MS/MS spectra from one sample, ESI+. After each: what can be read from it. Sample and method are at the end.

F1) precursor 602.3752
81.0701   68 <C6H9+>; 87.0443   96 <C4H7O2+>; 89.0598   534 <C4H9O2+>; 99.0442   999 <C5H7O2+>; 99.0806   160 <C6H11O+>; 117.0548   172 <C5H9O3+>; 133.0860   433 <C6H13O3+>; 143.1069   65 <C8H15O2+>; 161.0811   98 <C7H13O4+>; 177.1125   77 <C8H17O4+>; 249.1333   33; 347.2066   83; 391.2326   65; 585.3502   84 <C27H53O13+ loss of NH3>
Call: C27H56NO13+; most likely C27H52O13 as [M+NH4]+. No structure assigned. (p = 0.98). Retention 6.7 min.

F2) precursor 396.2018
269.1539   242 <C18H21O2+ loss of C2H9NO5>; 287.1645   196 <C18H23O3+ loss of C2H7NO4>; 297.1488   288 <C19H21O3+ loss of CH9NO4>; 301.1440   230 <C18H21O4+ loss of C2H9NO3>; 315.1595   550 <C19H23O4+ loss of CH7NO3>; 319.1546   194 <C18H23O5+ loss of C2H7NO2>; 333.1702   507 <C19H25O5+ loss of CH5NO2>; 343.1542   596 <C20H23O5+ loss of 2 H2O + NH3>; 343.1911   204; 344.9770   185; 361.1651   999 <C20H25O6+ loss of H2O + NH3>; 379.1367   186; 379.1757   785 <C20H27O7+ loss of NH3>; 396.2054   243 <precursor>
Call: C20H30NO7+; most likely C20H26O7 as [M+NH4]+. No structure assigned. (p = 0.97). Retention 6.7 min.

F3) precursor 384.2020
243.1384   236 <C16H19O2+ loss of C3H11NO5>; 257.1539   225 <C17H21O2+ loss of C2H9NO5>; 271.1331   210 <C17H19O3+ loss of C2H11NO4>; 285.1488   301 <C18H21O3+ loss of CH9NO4>; 289.1438   270 <C17H21O4+ loss of C2H9NO3>; 303.1593   564 <C18H23O4+ loss of CH7NO3>; 307.1542   256 <C17H23O5+ loss of C2H7NO2>; 313.1435   201 <C19H21O4+ loss of H9NO3>; 321.1698   442 <C18H25O5+ loss of CH5NO2>; 331.1540   558 <C19H23O5+ loss of 2 H2O + NH3>; 331.1906   287; 349.1647   999 <C19H25O6+ loss of H2O + NH3>; 349.2018   233; 367.1756   556 <C19H27O7+ loss of NH3>
Call: C19H30NO7+; most likely C19H26O7 as [M+NH4]+. No structure assigned. (p = 0.96). Retention 6.7 min.

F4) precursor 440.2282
100.0758   999; 313.1800   251 <C20H25O3+ loss of C2H9NO5>; 341.1754   412 <C21H25O4+ loss of CH9NO4>; 345.1701   267 <C20H25O5+ loss of C2H9NO3>; 359.1482   276; 359.1860   506 <C21H27O5+ loss of CH7NO3>; 369.1694   306 <C22H25O5+ loss of H9NO3>; 377.1591   292 <C20H25O7+ loss of C2H9NO>; 377.1970   250 <C21H29O6+ loss of CH5NO2>; 387.1805   674 <C22H27O6+ loss of 2 H2O + NH3>; 405.1525   410; 405.1916   892 <C22H29O7+ loss of H2O + NH3>; 423.1617   276; 423.2128   343
Call: Composition C22H34NO8+; not identified further. (p = 1.00). Retention 6.7 min.

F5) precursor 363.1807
81.0701   601 <C6H9+>; 107.0856   297 <C8H11+>; 119.0858   260 <C9H11+>; 133.1013   275 <C10H13+>; 157.1013   267 <C12H13+>; 257.1537   291 <C17H21O2+ loss of C3H6O4>; 271.1696   281 <C18H23O2+ loss of C2H4O4>; 281.1542   283 <C19H21O2+ loss of CH6O4>; 285.1491   293 <C18H21O3+ loss of C2H6O3>; 299.1646   463 <C19H23O3+ loss of CH2O2 + H2O>; 317.1754   400 <C19H25O4+ loss of CH2O2>; 327.1593   453 <C20H23O4+ loss of 2 H2O>; 345.1704   754 <C20H25O5+ loss of H2O>; 363.1808   999 <precursor>
Call: Composition C20H27O6+; not identified further. (p = 1.00). Retention 6.7 min.

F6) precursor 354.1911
231.1381   185 <C15H19O2+ loss of C3H9NO4>; 245.1541   248 <C16H21O2+ loss of C2H7NO4>; 255.1383   190 <C17H19O2+ loss of CH9NO4>; 259.1331   165 <C16H19O3+ loss of C2H9NO3>; 273.1488   498 <C17H21O3+ loss of CH7NO3>; 277.1077   194 <C15H17O5+ loss of C3H11NO>; 291.1589   556 <C17H23O4+ loss of CH5NO2>; 301.1437   420 <C18H21O4+ loss of 2 H2O + NH3>; 301.1798   203; 319.1544   999 <C18H23O5+ loss of H2O + NH3>; 319.1909   271; 337.1281   290; 337.1652   927 <C18H25O6+ loss of NH3>; 354.1928   176 <precursor>
Call: C18H28NO6+; most likely C18H24O6 as [M+NH4]+. No structure assigned. (p = 0.98). Retention 6.7 min.

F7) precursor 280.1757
91.0754   230 <C4H11O2+ loss of C8H15NO4>; 101.0235   468 <C4H5O3+ loss of C8H21NO3>; 159.0654   576; 173.0811   766; 191.0915   999 <C8H15O5+ loss of C4H11NO>; 199.1120   91; 217.1236   116; 227.1070   104; 231.1234   131 <C11H19O5+ loss of CH7NO>; 245.1171   142; 262.1492   93; 262.1810   140; 263.1268   148; 263.1495   903 <C12H23O6+ loss of NH3>
Call: C12H26NO6+; most likely C12H22O6 as [M+NH4]+. No structure assigned. (p = 0.99). Retention 6.8 min.

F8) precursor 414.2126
87.0442   310 <C4H7O2+>; 89.0598   508 <C4H9O2+>; 99.0441   340 <C5H7O2+>; 133.0860   318 <C6H13O3+>; 273.1490   276 <C17H21O3+ loss of C3H11NO5>; 301.1438   305 <C18H21O4+ loss of C2H11NO4>; 315.1593   474 <C19H23O4+ loss of CH9NO4>; 319.1543   317 <C18H23O5+ loss of C2H9NO3>; 333.1700   624 <C19H25O5+ loss of CH7NO3>; 343.1539   277 <C20H23O5+ loss of H9NO3>; 351.1811   346 <C19H27O6+ loss of CH5NO2>; 361.1647   672 <C20H25O6+ loss of 2 H2O + NH3>; 379.1752   999 <C20H27O7+ loss of H2O + NH3>; 397.1891   367
Call: C20H32NO8+; most likely C20H28O8 as [M+NH4]+. No structure assigned. (p = 0.98). Retention 6.8 min.

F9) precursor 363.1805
107.0857   234 <C8H11+>; 119.0857   237 <C9H11+>; 157.1013   241 <C12H13+>; 239.1435   230 <C17H19O+ loss of C3H8O5>; 257.1540   328 <C17H21O2+ loss of C3H6O4>; 271.1698   248 <C18H23O2+ loss of C2H4O4>; 281.1542   231 <C19H21O2+ loss of CH6O4>; 285.1491   415 <C18H21O3+ loss of C2H6O3>; 299.1644   452 <C19H23O3+ loss of CH2O2 + H2O>; 303.1591   375 <C18H23O4+ loss of C2H4O2>; 317.1753   310 <C19H25O4+ loss of CH2O2>; 327.1593   368 <C20H23O4+ loss of 2 H2O>; 345.1701   999 <C20H25O5+ loss of H2O>; 363.1807   895 <precursor>
Call: Composition C20H27O6+; not identified further. (p = 1.00). Retention 6.9 min.

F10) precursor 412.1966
89.0599   268 <C4H9O2+>; 271.1333   325 <C17H19O3+ loss of C3H11NO5>; 285.1490   259 <C18H21O3+ loss of C2H9NO5>; 303.1596   301 <C18H23O4+ loss of C2H7NO4>; 317.1386   286 <C18H21O5+ loss of C2H9NO3>; 331.1542   502 <C19H23O5+ loss of CH7NO3>; 331.1911   325; 349.1649   454 <C19H25O6+ loss of CH5NO2>; 359.1486   394 <C20H23O6+ loss of 2 H2O + NH3>; 359.1865   425; 363.1441   270 <C19H23O7+ loss of CH7NO>; 377.1595   999 <C20H25O7+ loss of H2O + NH3>; 377.1978   492; 395.1701   584 <C20H27O8+ loss of NH3>
Call: C20H30NO8+; most likely C20H26O8 as [M+NH4]+. No structure assigned. (p = 0.97). Retention 6.9 min.

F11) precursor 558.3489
81.0702   35; 87.0442   41 <C4H7O2+>; 89.0599   230 <C4H9O2+>; 99.0442   999 <C5H7O2+>; 99.0807   40; 109.0648   28; 117.0548   95 <C5H9O3+>; 133.0861   172 <C6H13O3+>; 135.0808   21; 143.1073   20; 161.0812   27; 177.1126   28; 243.0856   24
Call: C25H52NO12+; most likely C25H48O12 as [M+NH4]+. No structure assigned. Class: Carboxylic acids and derivatives. (p = 0.96). Retention 6.9 min.

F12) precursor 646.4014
81.0701   90 <C6H9+>; 87.0442   134 <C4H7O2+>; 89.0598   770 <C4H9O2+>; 99.0441   999 <C5H7O2+>; 99.0805   189 <C6H11O+>; 117.0547   39; 133.0860   527 <C6H13O3+>; 143.1068   76 <C8H15O2+>; 177.1123   119 <C8H17O4+>; 187.1328   38; 215.1281   156 <C11H19O4+>; 303.1807   37; 391.2331   37; 629.3742   38
Call: C29H60NO14+; most likely C29H56O14 as [M+NH4]+. No structure assigned. Class: Carboxylic acids and derivatives. (p = 0.98). Retention 6.9 min.
Chance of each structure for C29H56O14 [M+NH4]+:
  C#CCOCCOCCOCCOCCOCCOCCOCCOCCOCCOCCOCCOCCOCCO (21%)
  not listed (79%)

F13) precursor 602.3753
81.0701   78 <C6H9+>; 87.0442   96 <C4H7O2+>; 89.0598   501 <C4H9O2+>; 99.0442   999 <C5H7O2+>; 99.0805   120 <C6H11O+>; 117.0547   147 <C5H9O3+>; 133.0860   410 <C6H13O3+>; 143.0704   27; 143.1069   80 <C8H15O2+>; 161.0811   23; 177.1124   68 <C8H17O4+>; 187.1332   49 <C10H19O3+>; 231.1593   29; 585.3480   34
Call: C27H56NO13+; most likely C27H52O13 as [M+NH4]+. No structure assigned. (p = 0.99). Retention 6.9 min.

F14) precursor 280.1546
143.0856   999 <C11H11+ loss of C4H11NO4>; 171.1169   44 <C13H15+ loss of C2H7NO4>; 189.0910   799 <C12H13O2+ loss of C3H9NO2>; 199.1117   21; 217.1225   37; 227.1067   119 <C15H15O2+ loss of 2 H2O + NH3>; 245.1173   77 <C15H17O3+ loss of H2O + NH3>; 263.1278   133 <C15H19O4+ loss of NH3>
Call: Composition C15H22NO4+; not identified further. (p = 1.00). Retention 6.9 min.

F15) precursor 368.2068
99.0442   193 <C5H7O2+>; 112.1122   304; 259.1697   219 <C17H23O2+ loss of C2H7NO4>; 269.1538   233 <C18H21O2+ loss of CH9NO4>; 287.1645   497 <C18H23O3+ loss of CH7NO3>; 287.2006   217; 305.1387   201 <C17H21O5+ loss of C2H9NO>; 305.1751   433 <C18H25O4+ loss of CH5NO2>; 315.1593   472 <C19H23O4+ loss of 2 H2O + NH3>; 315.1960   196; 333.1328   246; 333.1699   999 <C19H25O5+ loss of H2O + NH3>; 351.1434   339; 351.1808   800 <C19H27O6+ loss of NH3>
Call: Composition C19H30NO6+; not identified further. (p = 1.00). Retention 6.9 min.

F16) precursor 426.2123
89.0598   885 <C4H9O2+>; 200.2010   860 <C12H26NO+>; 244.2274   404; 288.2536   620; 313.1436   274 <C19H21O4+ loss of C2H11NO4>; 327.1592   331 <C20H23O4+ loss of CH9NO4>; 331.1544   308 <C19H23O5+ loss of C2H9NO3>; 345.1698   518 <C20H25O5+ loss of CH7NO3>; 363.1809   419 <C20H27O6+ loss of CH5NO2>; 373.1642   489 <C21H25O6+ loss of 2 H2O + NH3>; 373.2025   313; 377.1597   277 <C20H25O7+ loss of CH7NO>; 391.1754   999 <C21H27O7+ loss of H2O + NH3>; 409.1874   522
Call: Composition C21H32NO8+; not identified further. (p = 1.00). Retention 7.0 min.

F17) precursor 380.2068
257.1537   169 <C17H21O2+ loss of C3H9NO4>; 271.1694   143 <C18H23O2+ loss of C2H7NO4>; 281.1540   184 <C19H21O2+ loss of CH9NO4>; 285.1488   174 <C18H21O3+ loss of C2H9NO3>; 299.1644   371 <C19H23O3+ loss of CH7NO3>; 303.1595   126 <C18H23O4+ loss of C2H7NO2>; 309.1487   148 <C20H21O3+ loss of H9NO3>; 317.1751   344 <C19H25O4+ loss of CH5NO2>; 327.1594   414 <C20H23O4+ loss of 2 H2O + NH3>; 345.1326   132; 345.1701   999 <C20H25O5+ loss of H2O + NH3>; 363.1426   214; 363.1808   954 <C20H27O6+ loss of NH3>; 380.2079   326 <precursor>
Call: C20H30NO6+; most likely C20H26O6 as [M+NH4]+. No structure assigned. (p = 0.98). Retention 7.0 min.

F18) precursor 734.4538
81.0701   50 <C6H9+>; 87.0442   92 <C4H7O2+>; 89.0599   477 <C4H9O2+>; 99.0442   999 <C5H7O2+>; 99.0805   133 <C6H11O+>; 117.0547   53 <C5H9O3+>; 131.0706   23; 133.0860   332 <C6H13O3+>; 143.0703   33; 143.1070   42 <C8H15O2+>; 161.0809   21; 177.1124   64 <C8H17O4+>
Call: C33H68NO16+; most likely C33H64O16 as [M+NH4]+. No structure assigned. (p = 0.97). Retention 7.0 min.

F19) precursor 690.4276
81.0701   82 <C6H9+>; 87.0442   154 <C4H7O2+>; 89.0598   851 <C4H9O2+>; 99.0442   999 <C5H7O2+>; 99.0805   163 <C6H11O+>; 117.0547   50 <C5H9O3+>; 131.0704   44 <C6H11O3+>; 133.0860   593 <C6H13O3+>; 143.0704   34; 143.1068   87 <C8H15O2+>; 177.1123   115 <C8H17O4+>; 187.1331   40 <C10H19O3+>; 215.1280   89 <C11H19O4+>; 391.2328   32
Call: C31H64NO15+; most likely C31H60O15 as [M+NH4]+. No structure assigned. Class: Organooxygen compounds. (p = 0.99). Retention 7.0 min.
Chance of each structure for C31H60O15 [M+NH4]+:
  C#CCOCCOCCOCCOCCOCCOCCOCCOCCOCCOCCOCCOCCOCCOCCO (19%)
  C=CC(=O)OCCOCCOCCOCCOCCOCCOCCOCCOCCOCCOCCOCCOCCOCC (6%)
  not listed (75%)

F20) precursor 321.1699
123.0805   144 <C8H11O+ loss of C10H14O4>; 129.0699   169 <C10H9+ loss of C8H16O5>; 157.1014   179 <C12H13+ loss of C6H12O5>; 185.0962   999 <C13H13O+ loss of C5H12O4>; 203.1066   137 <C13H15O2+ loss of C5H10O3>; 211.1120   165 <C15H15O+ loss of C3H10O4>; 239.1069   267 <C16H15O2+ loss of C2H10O3>; 243.1382   146 <C16H19O2+ loss of C2H6O3>; 257.1173   149 <C16H17O3+ loss of C2H8O2>; 257.1536   162 <C17H21O2+ loss of CH2O2 + H2O>; 285.1122   299; 285.1485   181 <C18H21O3+ loss of 2 H2O>; 303.1592   270 <C18H23O4+ loss of H2O>; 321.1700   309 <precursor>
Call: Composition C18H25O5+; not identified further. (p = 1.00). Retention 7.0 min.

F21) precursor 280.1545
143.0857   999 <C11H11+ loss of C4H11NO4>; 171.1170   44 <C13H15+ loss of C2H7NO4>; 189.0911   860 <C12H13O2+ loss of C3H9NO2>; 199.1120   26; 217.1226   47 <C14H17O2+ loss of CH5NO2>; 227.1069   126 <C15H15O2+ loss of 2 H2O + NH3>; 245.1174   99 <C15H17O3+ loss of H2O + NH3>; 263.1279   187 <C15H19O4+ loss of NH3>
Call: C15H22NO4+; most likely C15H18O4 as [M+NH4]+. No structure assigned. (p = 0.99). Retention 7.0 min.

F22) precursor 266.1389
129.0699   32; 143.0856   28; 157.1013   118 <C12H13+ loss of C2H7NO4>; 185.0962   43 <C13H13O+ loss of CH7NO3>; 203.1067   999 <C13H15O2+ loss of CH5NO2>; 213.0912   29; 231.1019   29; 249.1123   24; 266.1391   106 <precursor>
Call: Composition C14H20NO4+; not identified further. (p = 1.00). Retention 7.0 min.

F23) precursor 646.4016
81.0701   29; 87.0443   64 <C4H7O2+>; 89.0598   357 <C4H9O2+>; 99.0442   999 <C5H7O2+>; 99.0805   60 <C6H11O+>; 117.0547   208 <C5H9O3+>; 133.0860   232 <C6H13O3+>; 143.1067   21; 161.0811   34; 177.1123   48 <C8H17O4+>
Call: C29H60NO14+; most likely C29H56O14 as [M+NH4]+. No structure assigned. Class: Carboxylic acids and derivatives. (p = 0.99). Retention 7.0 min.
Chance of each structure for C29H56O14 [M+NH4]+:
  C#CCOCCOCCOCCOCCOCCOCCOCCOCCOCCOCCOCCOCCOCCO (21%)
  not listed (79%)

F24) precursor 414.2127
83.0494   402 <C5H7O+>; 95.0493   356 <C6H7O+>; 95.0856   357 <C7H11+>; 109.0649   328 <C7H9O+>; 123.0806   299 <C8H11O+>; 125.0598   418 <C7H9O2+>; 143.0704   439 <C7H11O3+>; 165.0912   699 <C10H13O2+>; 183.1019   999 <C10H15O3+>; 201.1123   353 <C10H17O4+>; 214.1443   290 <C11H20NO3+>; 333.1701   359 <C19H25O5+ loss of CH7NO3>; 361.1646   321 <C20H25O6+ loss of 2 H2O + NH3>; 379.1752   576 <C20H27O7+ loss of H2O + NH3>
Call: Composition C20H32NO8+; not identified further. (p = 1.00). Retention 7.1 min.

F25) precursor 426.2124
299.1644   216 <C19H23O3+ loss of C2H9NO5>; 313.1437   252 <C19H21O4+ loss of C2H11NO4>; 317.1754   226 <C19H25O4+ loss of C2H7NO4>; 327.1595   324 <C20H23O4+ loss of CH9NO4>; 331.1542   290 <C19H23O5+ loss of C2H9NO3>; 345.1699   534 <C20H25O5+ loss of CH7NO3>; 349.1646   258 <C19H25O6+ loss of C2H7NO2>; 363.1808   377 <C20H27O6+ loss of CH5NO2>; 373.1641   502 <C21H25O6+ loss of 2 H2O + NH3>; 373.2024   369; 377.1604   261 <C20H25O7+ loss of CH7NO>; 391.1753   999 <C21H27O7+ loss of H2O + NH3>; 391.2136   234; 409.1867   542 <C21H29O8+ loss of NH3>
Call: C21H32NO8+; most likely C21H28O8 as [M+NH4]+. No structure assigned. (p = 0.98). Retention 7.1 min.

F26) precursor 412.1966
89.0599   384 <C4H9O2+>; 99.0442   965 <C5H7O2+>; 225.1277   428 <C16H17O+ loss of C4H13NO7>; 253.1230   460 <C17H17O2+ loss of C3H13NO6>; 271.1332   759 <C17H19O3+ loss of C3H11NO5>; 313.1803   462; 331.1543   717 <C19H23O5+ loss of CH7NO3>; 331.1912   482; 349.1649   580 <C19H25O6+ loss of CH5NO2>; 359.1485   443 <C20H23O6+ loss of 2 H2O + NH3>; 359.1858   899; 377.1592   999 <C20H25O7+ loss of H2O + NH3>; 377.1970   883; 395.1696   619 <C20H27O8+ loss of NH3>
Call: C20H30NO8+; most likely C20H26O8 as [M+NH4]+. No structure assigned. (p = 0.96). Retention 7.1 min.

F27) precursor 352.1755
143.0857   999 <C11H11+>; 189.0912   374 <C12H13O2+ loss of C6H13NO4>; 199.1121   56 <C14H15O+ loss of C4H11NO5>; 253.1226   59 <C17H17O2+ loss of CH9NO4>; 271.1332   85 <C17H19O3+ loss of CH7NO3>; 271.1693   66; 281.1178   58 <C18H17O3+ loss of H9NO3>; 289.1440   158 <C17H21O4+ loss of CH5NO2>; 299.1283   75 <C18H19O4+ loss of 2 H2O + NH3>; 299.1644   71; 317.1388   156 <C18H21O5+ loss of H2O + NH3>; 317.1754   138; 335.1491   178 <C18H23O6+ loss of NH3>; 335.1863   114
Call: Composition C18H26NO6+; not identified further. (p = 1.00). Retention 7.1 min.

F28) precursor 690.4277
81.0701   60 <C6H9+>; 87.0442   110 <C4H7O2+>; 89.0599   600 <C4H9O2+>; 99.0442   999 <C5H7O2+>; 99.0805   101 <C6H11O+>; 113.0964   26; 117.0547   140 <C5H9O3+>; 131.0704   25; 133.0861   437 <C6H13O3+>; 143.1070   49 <C8H15O2+>; 161.0812   36; 177.1123   88 <C8H17O4+>; 187.1330   25; 231.1593   25
Call: C31H64NO15+; most likely C31H60O15 as [M+NH4]+. No structure assigned. Class: Organooxygen compounds. (p = 0.99). Retention 7.1 min.
Chance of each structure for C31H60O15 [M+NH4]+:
  C#CCOCCOCCOCCOCCOCCOCCOCCOCCOCCOCCOCCOCCOCCOCCO (19%)
  C=CC(=O)OCCOCCOCCOCCOCCOCCOCCOCCOCCOCCOCCOCCOCCOCC (6%)
  not listed (75%)

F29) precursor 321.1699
107.0856   134 <C8H11+>; 119.0857   132 <C9H11+>; 129.0700   999 <C10H9+ loss of C8H16O5>; 145.1014   131 <C11H13+ loss of C7H12O5>; 157.1014   784 <C12H13+ loss of C6H12O5>; 159.1171   146 <C12H15+ loss of C6H10O5>; 171.1170   136 <C13H15+ loss of C5H10O5>; 185.0962   422 <C13H13O+ loss of C5H12O4>; 243.1380   132 <C16H19O2+ loss of C2H6O3>; 257.1540   230 <C17H21O2+ loss of CH2O2 + H2O>; 275.1646   185 <C17H23O3+ loss of CH2O2>; 285.1490   164 <C18H21O3+ loss of 2 H2O>; 303.1595   349 <C18H23O4+ loss of H2O>; 321.1700   409 <precursor>
Call: Composition C18H25O5+; not identified further. (p = 1.00). Retention 7.1 min.

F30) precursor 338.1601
91.0391   66 <C3H7O3+>; 129.0700   999 <C10H9+>; 157.1014   759 <C12H13+ loss of C5H11NO6>; 185.0963   756 <C13H13O+ loss of C4H11NO5>; 203.1068   177 <C13H15O2+ loss of C4H9NO4>; 257.1539   94; 260.1367   52; 275.1283   300 <C16H19O4+ loss of CH5NO2>; 275.1642   94; 285.1489   79; 303.1231   117 <C17H19O5+ loss of H2O + NH3>; 303.1594   211; 321.1336   154 <C17H21O6+ loss of NH3>; 321.1703   222
Call: C17H24NO6+; most likely C17H20O6 as [M+NH4]+. No structure assigned. (p = 0.95). Retention 7.1 min.

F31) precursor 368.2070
101.0598   264 <C5H9O2+>; 143.0858   316 <C11H11+>; 245.1541   147 <C16H21O2+ loss of C3H9NO4>; 259.1695   221 <C17H23O2+ loss of C2H7NO4>; 269.1540   200 <C18H21O2+ loss of CH9NO4>; 273.1489   162 <C17H21O3+ loss of C2H9NO3>; 287.1645   493 <C18H23O3+ loss of CH7NO3>; 305.1751   470 <C18H25O4+ loss of CH5NO2>; 315.1593   443 <C19H23O4+ loss of 2 H2O + NH3>; 333.1328   192; 333.1700   999 <C19H25O5+ loss of H2O + NH3>; 333.2058   156; 351.1433   233; 351.1808   720 <C19H27O6+ loss of NH3>
Call: C19H30NO6+; most likely C19H26O6 as [M+NH4]+. No structure assigned. (p = 0.97). Retention 7.1 min.

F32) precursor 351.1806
107.0856   537 <C8H11+>; 119.0857   492 <C9H11+>; 123.0806   633 <C8H11O+>; 145.1012   488 <C11H13+>; 159.1171   508 <C12H15+ loss of C7H12O6>; 171.1170   470 <C13H15+ loss of C6H12O6>; 259.1342   522; 269.1540   486 <C18H21O2+ loss of CH6O4>; 287.1647   628 <C18H23O3+ loss of CH2O2 + H2O>; 315.1595   745 <C19H23O4+ loss of 2 H2O>; 333.1702   999 <C19H25O5+ loss of H2O>; 333.2067   493; 334.1728   475; 351.1801   792 <precursor>
Call: Composition C19H27O6+; not identified further. (p = 1.00). Retention 7.1 min.

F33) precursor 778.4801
81.0701   79 <C6H9+>; 87.0443   166 <C4H7O2+>; 89.0599   767 <C4H9O2+>; 99.0442   999 <C5H7O2+>; 99.0806   144 <C6H11O+>; 113.0961   30; 117.0548   45 <C5H9O3+>; 131.0704   47 <C6H11O3+>; 133.0861   577 <C6H13O3+>; 143.0704   35; 143.1069   55 <C8H15O2+>; 177.1123   109 <C8H17O4+>; 187.1331   41 <C10H19O3+>; 215.1281   50 <C11H19O4+>
Call: C35H72NO17+; most likely C35H68O17 as [M+NH4]+. No structure assigned. (p = 0.99). Retention 7.1 min.
Chance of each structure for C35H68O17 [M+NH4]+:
  C#CCOCCOCCOCCOCCOCCOCCOCCOCCOCCOCCOCCOCCOCCOCCOCCOCCO (16%)
  not listed (84%)

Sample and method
Source given for the study: environmental samples
MS platform: Q Exactive
Study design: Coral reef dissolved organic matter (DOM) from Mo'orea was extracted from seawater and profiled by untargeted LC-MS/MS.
Method: Q Exactive LC-MS/MS, PPL extract
Setting: coral reef, Mo'orea
Material: seawater DOM (PPL extract)
Study: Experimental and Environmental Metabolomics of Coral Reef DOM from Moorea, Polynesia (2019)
